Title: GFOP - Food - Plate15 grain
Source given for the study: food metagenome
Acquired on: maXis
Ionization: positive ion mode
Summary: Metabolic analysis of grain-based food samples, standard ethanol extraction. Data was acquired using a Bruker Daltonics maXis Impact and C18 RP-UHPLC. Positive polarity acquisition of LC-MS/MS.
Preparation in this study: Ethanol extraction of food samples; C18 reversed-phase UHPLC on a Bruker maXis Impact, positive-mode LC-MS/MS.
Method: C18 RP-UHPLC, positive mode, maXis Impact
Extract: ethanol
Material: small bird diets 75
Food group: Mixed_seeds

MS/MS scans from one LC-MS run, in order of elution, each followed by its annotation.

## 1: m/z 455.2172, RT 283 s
177.0548:100 (C10H9O3+)
145.0283:26 (C9H5O2+)
279.1721:12
178.0581:9
117.0338:4 (C8H5O+)
149.0578:3
280.1721:2
Result: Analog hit: Diferuloyl putrescine | COc1cc(C=CC(=O)NCCCCNC(=O)C=Cc2ccc(O)c(OC)c2)ccc1O | [M+H]+ | delta +14.0157 | +CH2. Formula C25H30N2O6, [M+H]+. Probably one more CH2 (methylated form or homolog); the site is not known. Treat the relationship as a lead only.

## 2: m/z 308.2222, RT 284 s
308.2220:100 (C18H30NO3+ (precursor))
290.2101:67 (C18H28NO2+)
262.2163:9 (C17H28NO+)
179.1308:8 (C11H17NO+•)
192.1355:7
291.2147:6
123.0654:3
176.1055:3 (C11H14NO+)
Result: Ion C18H30NO3+, likely [M+H]+ of C18H29NO3; structure open.
Structure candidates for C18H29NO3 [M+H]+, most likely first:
1-hydroxy-12-(5-hydroxy-6-methylpyridin-2-yl)dodecan-6-one, Cc1nc(CCCCCCC(=O)CCCCCO)ccc1O 6%
12-(4-hydroxyanilino)dodecanoic acid, O=C(O)CCCCCCCCCCCNc1ccc(O)cc1 4%
O=C(O)CC1(CN2CC3(CCCCC3)CC2=O)CCCCC1 3%
not listed 87%

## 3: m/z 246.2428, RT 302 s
246.2433:100 (C14H32NO2+ (precursor))
228.2315:21 (C14H30NO+)
88.0761:9
106.0866:8
202.2151:7 (C12H28NO+)
244.2063:5
102.0909:5
229.2367:3
70.0658:3
Result: The ion is C14H32NO2+.

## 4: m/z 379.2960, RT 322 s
361.2841:100 (C22H37N2O2+)
344.2587:93 (C22H34NO2+)
147.0807:48 (C10H11O+)
163.0762:42 (C10H11O2+)
175.0756:35 (C11H11O2+)
245.1891:31 (C17H25O+)
273.1866:28
175.1125:27 (C12H15O+)
362.2856:22
151.0751:21 (C9H11O2+)
345.2614:20
255.1734:19
203.1065:17 (C13H15O2+)
227.1783:16
185.0972:16 (C13H13O+)
290.2120:14 (C18H28NO2+)
379.2963:14 (C22H39N2O3+ (precursor))
161.0957:14 (C11H13O+)
189.0911:14 (C12H13O2+)
123.1165:13 (C9H15+)
129.0699:13 (C10H9+)
143.0849:13 (C11H11+)
135.0786:12
133.1015:12 (C10H13+)
109.1012:11 (C8H13+)
81.0702:11 (C6H9+)
171.1185:10
157.1000:9 (C12H13+)
Result: Ion formula probably C22H39N2O3+.

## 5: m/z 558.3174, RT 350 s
499.2452:100 (C23H41NaO8P+)
104.1075:28 (C5H14NO+)
500.2485:24
558.3193:23 (C26H50NNaO8P+ (precursor))
146.9812:19 (C2H5NaO4P+)
375.2500:13
501.2549:11 (C23H43NaO8P+)
497.2274:7
373.2375:5
376.2539:4
335.2611:4
498.2350:4
481.2352:3
86.0961:3
184.0719:2
176.9962:2
502.2654:2
Result: [M+Na]+ of PC 18:1, C26H50NO8P.

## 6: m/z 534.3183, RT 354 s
184.0732:100
104.1072:25 (C5H14NO+)
534.3187:15 (C24H50NNaO8P+ (precursor))
475.2444:8 (C21H41NaO8P+)
125.0002:6
518.3225:5
185.0765:4
520.3386:4
258.1089:3
Result: The ion is C24H50NNaO8P+. Likely class: Glycerophospholipids. Another ion of the same compound would help confirm this.

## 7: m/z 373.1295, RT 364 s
343.0816:100 (C18H15O7+)
344.0894:16 (C18H16O7+•)
373.1278:15 (C20H21O7+ (precursor))
358.1107:7
325.0711:5 (C18H13O6+)
Result: The ion is C20H21O7+.
Structure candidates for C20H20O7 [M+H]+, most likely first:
3,4',5,6,7-Pentamethoxyflavone, COc1ccc(-c2oc3cc(OC)c(OC)c(OC)c3c(=O)c2OC)cc1 6%
Auranetin, COc1ccc(-c2oc3c(OC)c(OC)c(OC)cc3c(=O)c2OC)cc1 4%
Tangeritin, COc1ccc(-c2cc(=O)c3c(OC)c(OC)c(OC)c(OC)c3o2)cc1 3%
not listed 87%

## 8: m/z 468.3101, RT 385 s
184.0735:100 (C5H15NO4P+)
104.1071:20 (C5H14NO+)
468.3097:18 (C22H47NO7P+ (precursor))
124.9992:7 (C2H6O4P+)
285.2433:6 (C17H33O3+)
185.0771:6
450.3001:4 (C22H45NO6P+)
86.0971:3
258.1099:3
Result: [M+H]+ of LPC 14:0, C22H46NO7P (rule-based lipid annotation).

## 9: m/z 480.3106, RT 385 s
184.0739:100 (C5H15NO4P+)
480.3105:18 (C23H47NO7P+ (precursor))
104.1063:11 (C5H14NO+)
124.9986:10 (C2H6O4P+)
185.0771:8
86.0984:6
258.1070:3
297.2413:3
462.2982:3
336.2642:3
Result: [M+H]+ of LPC 15:1, C23H46NO7P (rule-based lipid annotation).

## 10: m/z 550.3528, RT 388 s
184.0737:100 (C5H15NO4P+)
518.3271:35 (C26H49NO7P+)
104.1070:19 (C5H14NO+)
519.3293:12
185.0764:6
500.3156:5 (C26H47NO6P+)
471.1884:4
258.1071:3
124.9991:2
Result: The ion is C27H53NO8P+. Likely class: Glycerophospholipids.

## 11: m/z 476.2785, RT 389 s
306.2800:100 (C20H36NO+)
335.2591:50 (C21H35O3+)
307.2831:17
304.2638:12 (C20H34NO+)
336.2621:9
184.0758:4
135.1178:4
109.1009:3
261.2234:3
95.0854:3
107.0852:3
149.1312:3
305.2686:3
121.1009:3
173.0184:3
81.0710:2
93.0695:2
337.2646:2
133.1008:2
Result: Level 3: LPE 18:3 | C23H42NO7P | [M+H]+.

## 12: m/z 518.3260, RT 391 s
184.0735:100 (C5H15NO4P+)
104.1072:21 (C5H14NO+)
518.3255:19 (C26H49NO7P+ (precursor))
124.9997:7 (C2H6O4P+)
185.0770:6
500.3157:4 (C26H47NO6P+)
86.0969:4
258.1101:3
335.2584:3
Result: Lipid: LPC 18:3 (C26H48NO7P, [M+H]+). Co-elutes with 10, which gives this ion as a fragment: possibly formed in the source.

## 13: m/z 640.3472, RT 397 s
337.2738:100 (C21H37O3+)
188.0917:54 (C8H14NO4+)
556.3046:41 (C28H47NO8P+)
338.2784:24
152.0701:17 (C8H10NO2+)
557.3085:14
538.2947:12
206.1021:12 (C8H16NO5+)
170.0814:10 (C8H12NO3+)
294.0734:9 (C10H17NO7P+)
604.3249:8 (C29H51NO10P+)
140.0702:8 (C7H10NO2+)
122.0597:8 (C7H8NO+)
220.0360:7 (C7H11NO5P+)
586.3155:7 (C29H49NO9P+)
189.0946:4
640.3472:4 (C29H55NO12P+ (precursor))
622.3335:4
539.2965:4
339.2780:3
605.3311:3
276.0615:3
134.0611:3
106.0659:3
124.0733:2
250.0461:2
558.3108:2
568.3060:2
Result: Ion C29H55NO12P+, likely [M+H]+ of C29H54NO12P; structure open. Likely class: Glycerophospholipids.
Structure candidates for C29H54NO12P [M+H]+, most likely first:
CCCCCC=CCC=CCCCCCCCC(=O)OCC(O)COP(=O)(O)OCCNCC1(O)OCC(O)C(O)C1O 44%
CCCCCC=CCC=CCCCCCCCC(=O)OC(CO)COP(=O)(O)OCCNCC1(O)OCC(O)C(O)C1O 27%
Hexosyl LPE 18:2, CCCCCC=CCC=CCCCCCCCC(=O)OC(CO)COP(=O)(O)OCCNC1OC(CO)C(O)C(O)C1O 6%
not listed 23%

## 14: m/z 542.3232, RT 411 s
483.2492:100 (C23H41NaO7P+)
104.1072:29 (C5H14NO+)
484.2526:27
542.3239:16 (C26H50NNaO7P+ (precursor))
146.9818:16 (C2H5NaO4P+)
337.2746:11 (C21H37O3+)
86.0970:4
485.2541:4
502.3297:3
184.0743:3
338.2781:3
473.1996:3
439.2233:3
Result: Ion C26H50NNaO7P+, likely [M+Na]+ of C26H50NO7P; structure open. Likely class: Glycerophospholipids.

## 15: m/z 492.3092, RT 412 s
184.0735:100 (C5H15NO4P+)
337.2739:52 (C21H37O3+)
155.0095:32 (C3H8O5P+)
338.2756:13
263.2401:5
95.0844:5 (C7H11+)
98.9830:5 (H4O4P+)
313.2726:3
121.0991:3
184.0205:3
81.0707:3
124.9969:3
67.0567:2
86.0964:2
185.0754:2
123.1190:2
147.1170:2
109.1002:2
Result: Ion C24H47NO7P+, likely [M+H]+ of C24H46NO7P; structure open. Likely class: Glycerophospholipids.
Structure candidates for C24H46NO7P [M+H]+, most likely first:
CCCCCC=CCC=CCCCCCCCC(=O)OCC(O)COP(=O)(O)OCCNC (in silico) 19%
not listed 81%

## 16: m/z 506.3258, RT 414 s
337.2742:100 (C21H37O3+)
184.0736:78 (C5H15NO4P+)
338.2780:14
104.1071:14 (C5H14NO+)
155.0103:9 (C3H8O5P+)
72.0808:7 (C4H10N+)
98.9836:6 (H4O4P+)
313.2734:5 (C19H37O3+)
146.9811:5
185.0773:4
124.9999:4 (C2H6O4P+)
173.0214:4
95.0851:4
459.2498:4
325.2723:3
109.1015:3
490.3300:3
506.3236:3 (C25H49NO7P+ (precursor))
263.2362:3
170.0566:3
81.0717:3
258.1100:2
86.0953:2
121.1016:2
247.0578:2
123.1161:2
135.1181:2
175.1481:2
Result: Ion C25H49NO7P+, likely [M+H]+ of C25H48NO7P; structure open. Likely class: Glycerophospholipids.
Structure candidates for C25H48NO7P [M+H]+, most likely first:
CCCCCC=CCC=CCCCCCCCC(=O)OCC(O)COP(=O)(O)OCCN(C)C (in silico) 19%
CCCCCC=CCC=CCCCCCCCC(=O)OC(CO)COP(=O)(O)OCCN(C)C 7%
not listed 74%

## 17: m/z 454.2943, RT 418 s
313.2744:100 (C19H37O3+)
314.2779:21
282.2795:16 (C18H36NO+)
155.0109:4
283.2824:3
239.2382:3
315.2802:3
98.9843:2
Result: Level 3: LPE 16:0 | C21H44NO7P | [M+H]+.

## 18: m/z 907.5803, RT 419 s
454.2942:100
313.2743:77
436.2837:24
455.2973:23
314.2788:15
393.2427:7
282.2806:5 (C18H36NO+)
437.2903:5
216.0623:4
456.3002:3
Result: The ion is C42H89N2O14P2+. Likely class: Glycerophospholipids.

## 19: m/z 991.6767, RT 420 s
496.3419:100
497.3452:26
991.6765:24 (C48H101N2O14P2+ (precursor))
184.0737:11 (C5H15NO4P+)
104.1071:5 (C5H14NO+)
498.3477:4
478.3313:4
Result: The ion is C48H101N2O14P2+. Likely class: Glycerophospholipids.

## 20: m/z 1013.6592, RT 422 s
518.3234:100
459.2495:26
519.3267:25
1013.6577:21
104.1071:21 (C5H14NO+)
496.3415:13
520.3344:7
460.2518:7
1011.1506:5
184.0735:4
1010.6510:4
1011.6549:3
515.3148:3
510.3558:3
497.3458:3
762.9804:2
763.4815:2
Result: The ion is C48H100N2NaO14P2+. Likely class: Glycerophospholipids.

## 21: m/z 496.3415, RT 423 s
184.0735:100 (C5H15NO4P+)
104.1071:22 (C5H14NO+)
496.3414:19 (C24H51NO7P+ (precursor))
124.9998:7 (C2H6O4P+)
185.0768:6
313.2746:6 (C19H37O3+)
478.3309:4 (C24H49NO6P+)
86.0970:4 (C5H12N+)
258.1107:3
Result: LPC 16:0, C24H50NO7P, [M+H]+; lysophosphatidylcholine by its class-specific fragments. The spectrum gives chain length, not branching or attachment site.

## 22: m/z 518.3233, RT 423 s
459.2495:100 (C21H41NaO7P+)
184.0736:62
104.1069:27 (C5H14NO+)
460.2529:25
313.2743:19 (C19H37O3+)
146.9816:17 (C2H5NaO4P+)
518.3239:14 (C24H50NNaO7P+ (precursor))
86.0970:5 (C5H12N+)
461.2542:4
314.2791:4
124.9993:3
185.0769:2
Result: Tentative: LPC 16:0 (C24H50NO7P, [M+Na]+). The spectrum gives chain length, not branching or attachment site. Compound class: lysophosphatidylcholine. Possibly an in-source product of 20.
